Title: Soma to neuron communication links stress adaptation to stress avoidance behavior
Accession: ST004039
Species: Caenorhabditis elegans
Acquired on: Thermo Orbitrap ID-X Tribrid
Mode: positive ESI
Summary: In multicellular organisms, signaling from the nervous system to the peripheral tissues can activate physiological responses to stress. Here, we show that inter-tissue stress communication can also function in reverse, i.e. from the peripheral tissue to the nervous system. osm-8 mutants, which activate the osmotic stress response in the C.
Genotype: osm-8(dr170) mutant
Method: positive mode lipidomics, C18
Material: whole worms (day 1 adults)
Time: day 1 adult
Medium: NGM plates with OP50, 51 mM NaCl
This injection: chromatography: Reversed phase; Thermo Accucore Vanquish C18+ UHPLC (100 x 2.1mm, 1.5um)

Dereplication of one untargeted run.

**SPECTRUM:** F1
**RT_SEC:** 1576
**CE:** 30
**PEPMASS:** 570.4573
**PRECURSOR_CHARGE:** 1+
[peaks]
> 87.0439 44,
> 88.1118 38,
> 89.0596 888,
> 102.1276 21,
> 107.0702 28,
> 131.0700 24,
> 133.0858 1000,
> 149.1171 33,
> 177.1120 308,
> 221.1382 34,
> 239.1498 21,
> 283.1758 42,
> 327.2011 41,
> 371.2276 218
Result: C29H64NO9+; most likely C29H60O9 as [M+NH4]+. No structure assigned. Class: Organooxygen compounds. Confidence 0.96.
Peak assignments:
87.0439: C4H7O2+
89.0596: C4H9O2+
133.0858: C6H13O3+
177.1120: C8H17O4+
327.2011: C14H31O8+
371.2276: C16H35O9+
Ranked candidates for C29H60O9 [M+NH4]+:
CCCCCCCCCCCC(C)OCCOCCOCCOCCOCCOCCOCCOCCO, p=0.26
CCCCCCCCCCCCCOCCOCCOCCOCCOCCOCCOCCOCCO, p=0.14
CCCCCCCCCCC(CC)OCCOCCOCCOCCOCCOCCOCCOCCO (in silico), p=0.04
CCCCCCC(CCCCCC)OCCOCCOCCOCCOCCOCCOCCOCCO (in silico), p=0.03
something else, p=0.53

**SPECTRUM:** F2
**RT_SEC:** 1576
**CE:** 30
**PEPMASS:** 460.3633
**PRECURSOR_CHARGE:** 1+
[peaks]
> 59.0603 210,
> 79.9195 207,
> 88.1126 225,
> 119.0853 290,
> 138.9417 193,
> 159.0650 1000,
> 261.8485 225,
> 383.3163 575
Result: Composition C25H50NO6+; not identified further. Confidence 0.96.
Peak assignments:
119.0853: C9H11+
159.0650: C7H11O4+

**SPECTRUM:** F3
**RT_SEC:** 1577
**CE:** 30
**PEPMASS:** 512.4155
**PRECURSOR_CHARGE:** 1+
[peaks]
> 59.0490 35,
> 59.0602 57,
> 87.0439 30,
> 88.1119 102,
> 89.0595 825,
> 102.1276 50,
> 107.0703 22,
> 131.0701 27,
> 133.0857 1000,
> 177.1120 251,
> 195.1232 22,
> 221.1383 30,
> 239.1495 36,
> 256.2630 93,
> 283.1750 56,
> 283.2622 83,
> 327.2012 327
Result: C26H58NO8+; most likely C26H54O8 as [M+NH4]+. No structure assigned. Class: Organooxygen compounds. Confidence 0.94.
Peak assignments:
89.0595: C4H9O2+
133.0857: C6H13O3+
177.1120: C8H17O4+
256.2630: C16H34NO+
283.1750: C12H27O7+
327.2012: C14H31O8+
Ranked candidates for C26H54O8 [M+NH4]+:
Dodecylheptaglycol, CCCCCCCCCCCCOCCOCCOCCOCCOCCOCCOCCO, p=0.30
CCCCCCCCCCC(C)OCCOCCOCCOCCOCCOCCOCCO (in silico), p=0.05
something else, p=0.65

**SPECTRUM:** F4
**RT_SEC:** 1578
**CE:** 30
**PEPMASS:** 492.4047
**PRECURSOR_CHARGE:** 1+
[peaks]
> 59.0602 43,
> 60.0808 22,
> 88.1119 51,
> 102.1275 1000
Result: Tentative composition C30H54NO4+. Confidence 0.65.
Peak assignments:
88.1119: C5H14N+
102.1275: C6H16N+

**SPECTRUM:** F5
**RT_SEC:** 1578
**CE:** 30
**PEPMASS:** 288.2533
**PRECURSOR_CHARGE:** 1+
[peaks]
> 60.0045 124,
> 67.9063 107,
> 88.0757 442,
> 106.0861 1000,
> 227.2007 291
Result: [M+H]+ of C16H33NO3: Lauryl diethanolamide, CCCCCCCCCCCC(=O)N(CCO)CCO, or an isomer much like it. Class: Fatty Acyls. Confidence 0.98.
Peak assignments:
88.0757: C4H10NO+
106.0861: C4H12NO2+
227.2007: C14H27O2+
Ranked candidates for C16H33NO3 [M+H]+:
Lauryl diethanolamide, CCCCCCCCCCCC(=O)N(CCO)CCO, p=0.16
something else, p=0.84

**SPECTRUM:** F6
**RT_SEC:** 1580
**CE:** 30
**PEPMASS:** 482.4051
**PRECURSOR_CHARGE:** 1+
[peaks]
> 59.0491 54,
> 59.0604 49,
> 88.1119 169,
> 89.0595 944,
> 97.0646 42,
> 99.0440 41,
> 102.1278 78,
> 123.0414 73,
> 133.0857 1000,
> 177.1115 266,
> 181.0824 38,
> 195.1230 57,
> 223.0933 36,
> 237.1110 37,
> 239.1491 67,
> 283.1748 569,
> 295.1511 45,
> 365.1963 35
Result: C25H56NO7+; most likely C25H52O7 as [M+NH4]+. No structure assigned. Confidence 0.90.
Peak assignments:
59.0491: C3H7O+
97.0646: C6H9O+
99.0440: C5H7O2+
195.1230: C8H19O5+
239.1491: C10H23O6+
283.1748: C12H27O7+
Ranked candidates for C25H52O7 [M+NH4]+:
CCCCCCCCCCCCCOCCOCCOCCOCCOCCOCCO, p=0.28
CCCCCCCCCCCC(C)OCCOCCOCCOCCOCCOCCO (in silico), p=0.06
something else, p=0.66

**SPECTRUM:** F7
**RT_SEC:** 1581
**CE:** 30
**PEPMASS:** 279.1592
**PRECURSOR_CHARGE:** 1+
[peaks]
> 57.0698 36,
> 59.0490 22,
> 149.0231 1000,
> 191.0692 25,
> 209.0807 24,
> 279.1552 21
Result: C16H23O4+; most likely C16H22O4 as [M+H]+. No structure assigned. Class: Benzene and substituted derivatives. Confidence 0.93.
Peak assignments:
149.0231: C8H5O3+
Ranked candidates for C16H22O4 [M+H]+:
2-O-pentan-2-yl 1-O-propyl benzene-1,2-dicarboxylate, CCCOC(=O)c1ccccc1C(=O)OC(C)CCC, p=0.04
Dibutyl phthalate, CCCCOC(=O)c1ccccc1C(=O)OCCCC, p=0.04
Diisobutyl phthalate, CC(C)COC(=O)c1ccccc1C(=O)OCC(C)C, p=0.03
something else, p=0.89

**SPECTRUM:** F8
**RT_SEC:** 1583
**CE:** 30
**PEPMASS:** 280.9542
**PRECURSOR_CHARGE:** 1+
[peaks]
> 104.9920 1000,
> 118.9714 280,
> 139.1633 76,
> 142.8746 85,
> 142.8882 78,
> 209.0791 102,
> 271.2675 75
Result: Unassigned.

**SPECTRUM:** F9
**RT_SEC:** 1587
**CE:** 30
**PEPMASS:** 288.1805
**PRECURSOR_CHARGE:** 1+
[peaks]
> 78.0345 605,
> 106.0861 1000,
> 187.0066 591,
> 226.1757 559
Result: Composition C14H26NO5+; not identified further. Confidence 0.92.
Peak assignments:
78.0345: C5H4N+
106.0861: C4H12NO2+

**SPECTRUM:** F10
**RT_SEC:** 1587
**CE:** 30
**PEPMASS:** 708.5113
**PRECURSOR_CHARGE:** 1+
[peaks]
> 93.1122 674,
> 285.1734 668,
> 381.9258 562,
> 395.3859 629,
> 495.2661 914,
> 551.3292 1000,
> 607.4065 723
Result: Unknown.

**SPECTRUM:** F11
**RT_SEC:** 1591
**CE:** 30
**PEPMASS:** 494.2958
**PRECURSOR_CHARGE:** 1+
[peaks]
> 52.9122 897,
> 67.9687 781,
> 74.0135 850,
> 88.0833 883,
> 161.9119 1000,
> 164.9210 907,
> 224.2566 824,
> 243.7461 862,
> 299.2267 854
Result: Unknown.

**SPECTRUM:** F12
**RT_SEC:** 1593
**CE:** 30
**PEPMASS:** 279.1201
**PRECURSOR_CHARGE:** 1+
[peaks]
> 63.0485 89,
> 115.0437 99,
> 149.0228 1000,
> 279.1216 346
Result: C13H20NaO5+; most likely C13H20O5 as [M+Na]+. No structure assigned. This ion alone may not settle the call. Confidence 0.90.
Peak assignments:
149.0228: C8H5O3+
279.1216: C13H20NaO5+ (precursor)

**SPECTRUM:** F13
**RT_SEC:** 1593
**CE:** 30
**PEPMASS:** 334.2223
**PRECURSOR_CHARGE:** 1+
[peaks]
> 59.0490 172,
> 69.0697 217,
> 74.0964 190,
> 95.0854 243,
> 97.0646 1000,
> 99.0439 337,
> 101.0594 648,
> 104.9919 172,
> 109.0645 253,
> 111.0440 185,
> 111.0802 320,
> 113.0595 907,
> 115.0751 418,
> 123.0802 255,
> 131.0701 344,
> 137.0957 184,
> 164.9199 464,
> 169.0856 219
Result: C16H32NO6+; most likely C16H28O6 as [M+NH4]+. No structure assigned. Confidence 0.92.
Peak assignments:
59.0490: C3H7O+
69.0697: C5H9+
95.0854: C7H11+
97.0646: C6H9O+
99.0439: C5H7O2+
101.0594: C5H9O2+
109.0645: C7H9O+
111.0440: C6H7O2+
111.0802: C7H11O+
113.0595: C6H9O2+
115.0751: C6H11O2+
123.0802: C8H11O+
131.0701: C6H11O3+
137.0957: C9H13O+
169.0856: C9H13O3+

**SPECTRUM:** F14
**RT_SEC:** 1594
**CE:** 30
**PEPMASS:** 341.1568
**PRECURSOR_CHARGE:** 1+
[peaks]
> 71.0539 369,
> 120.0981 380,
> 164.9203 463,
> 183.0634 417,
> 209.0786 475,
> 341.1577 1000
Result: Not annotated.

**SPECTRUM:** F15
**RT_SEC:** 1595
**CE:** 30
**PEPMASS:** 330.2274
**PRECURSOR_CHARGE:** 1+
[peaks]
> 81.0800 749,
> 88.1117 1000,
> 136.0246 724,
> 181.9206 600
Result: Composition C17H32NO5+; not identified further. Confidence 1.00.
Peak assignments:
88.1117: C5H14N+
136.0246: C3H6NO5+
Ranked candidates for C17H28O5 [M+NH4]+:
Arteether, CCOC1OC2OC3(C)CCC4C(C)CCC(C1C)C24OO3, p=0.26
something else, p=0.74

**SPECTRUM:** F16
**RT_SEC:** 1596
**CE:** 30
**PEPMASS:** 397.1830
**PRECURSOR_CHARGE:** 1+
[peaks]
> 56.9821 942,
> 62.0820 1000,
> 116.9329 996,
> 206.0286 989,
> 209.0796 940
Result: Unknown.

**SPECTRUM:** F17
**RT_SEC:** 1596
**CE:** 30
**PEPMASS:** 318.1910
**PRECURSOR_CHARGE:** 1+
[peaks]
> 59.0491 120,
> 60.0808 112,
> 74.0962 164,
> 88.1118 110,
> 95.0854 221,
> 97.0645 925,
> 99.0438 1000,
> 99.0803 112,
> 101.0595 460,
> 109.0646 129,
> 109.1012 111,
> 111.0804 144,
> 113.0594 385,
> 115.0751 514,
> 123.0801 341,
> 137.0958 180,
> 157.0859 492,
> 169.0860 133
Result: Composition C15H28NO6+; not identified further. Confidence 0.98.
Peak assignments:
59.0491: C3H7O+
95.0854: C7H11+
97.0645: C6H9O+
99.0438: C5H7O2+
99.0803: C6H11O+
101.0595: C5H9O2+
109.0646: C7H9O+
109.1012: C8H13+
111.0804: C7H11O+
113.0594: C6H9O2+
115.0751: C6H11O2+
123.0801: C8H11O+
137.0958: C9H13O+
157.0859: C8H13O3+
169.0860: C9H13O3+

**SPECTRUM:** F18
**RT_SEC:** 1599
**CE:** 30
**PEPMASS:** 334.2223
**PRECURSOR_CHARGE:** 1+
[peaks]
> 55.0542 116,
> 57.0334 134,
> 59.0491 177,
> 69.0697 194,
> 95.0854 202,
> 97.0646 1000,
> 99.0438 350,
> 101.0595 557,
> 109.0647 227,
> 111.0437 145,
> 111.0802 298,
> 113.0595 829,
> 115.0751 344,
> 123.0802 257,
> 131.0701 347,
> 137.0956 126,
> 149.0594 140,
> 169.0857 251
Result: Composition C16H32NO6+; not identified further. Confidence 0.98.
Peak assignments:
55.0542: C4H7+
57.0334: C3H5O+
59.0491: C3H7O+
69.0697: C5H9+
95.0854: C7H11+
97.0646: C6H9O+
99.0438: C5H7O2+
101.0595: C5H9O2+
109.0647: C7H9O+
111.0437: C6H7O2+
111.0802: C7H11O+
113.0595: C6H9O2+
115.0751: C6H11O2+
123.0802: C8H11O+
131.0701: C6H11O3+
137.0956: C9H13O+
149.0594: C9H9O2+
169.0857: C9H13O3+

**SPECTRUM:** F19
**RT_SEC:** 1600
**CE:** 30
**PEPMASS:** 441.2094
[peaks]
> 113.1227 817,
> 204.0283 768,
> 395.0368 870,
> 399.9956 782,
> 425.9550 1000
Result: Unknown.

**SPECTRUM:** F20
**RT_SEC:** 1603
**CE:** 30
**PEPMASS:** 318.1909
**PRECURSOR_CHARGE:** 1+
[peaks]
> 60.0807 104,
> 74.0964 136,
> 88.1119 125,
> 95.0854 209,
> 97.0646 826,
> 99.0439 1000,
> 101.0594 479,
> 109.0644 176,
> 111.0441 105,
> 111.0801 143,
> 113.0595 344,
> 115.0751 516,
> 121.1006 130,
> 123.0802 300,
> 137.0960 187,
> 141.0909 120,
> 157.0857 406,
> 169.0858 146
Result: Composition C15H28NO6+; not identified further. Confidence 0.94.
Peak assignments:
95.0854: C7H11+
97.0646: C6H9O+
99.0439: C5H7O2+
101.0594: C5H9O2+
109.0644: C7H9O+
111.0441: C6H7O2+
111.0801: C7H11O+
113.0595: C6H9O2+
115.0751: C6H11O2+
121.1006: C9H13+
123.0802: C8H11O+
137.0960: C9H13O+
141.0909: C8H13O2+
157.0857: C8H13O3+
169.0858: C9H13O3+
